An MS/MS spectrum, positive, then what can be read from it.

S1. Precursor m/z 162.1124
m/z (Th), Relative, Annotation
57.0328, 15, C3H5O+
58.0640, 23, C3H8N+ dimethyliminium
59.0723, 7, 
60.0797, 66, C3H10N+ protonated trimethylamine
85.0247, 58, 
102.0854, 55, 
103.0340, 100, 
Which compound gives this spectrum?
Level 2: Carnitine | C7H15NO3 | [M+H]+ | C[N+](C)(C)CC(O)CC(=O)[O-]. Belongs to Organonitrogen compounds. Retention 0.4 min.

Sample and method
Organism or sample type: Homo sapiens
Study design: Fasted plasma from bipolar disorder patients and healthy controls was profiled by lipidomics after a 7-day diet journaling period. The aim is to find differences in lipid concentrations between bipolar and control subjects while correcting for diet, age, gender and medication.
Sample: clinical group: bipolar disorder (type I); material: fasted plasma; method: positive mode QTOF
Study: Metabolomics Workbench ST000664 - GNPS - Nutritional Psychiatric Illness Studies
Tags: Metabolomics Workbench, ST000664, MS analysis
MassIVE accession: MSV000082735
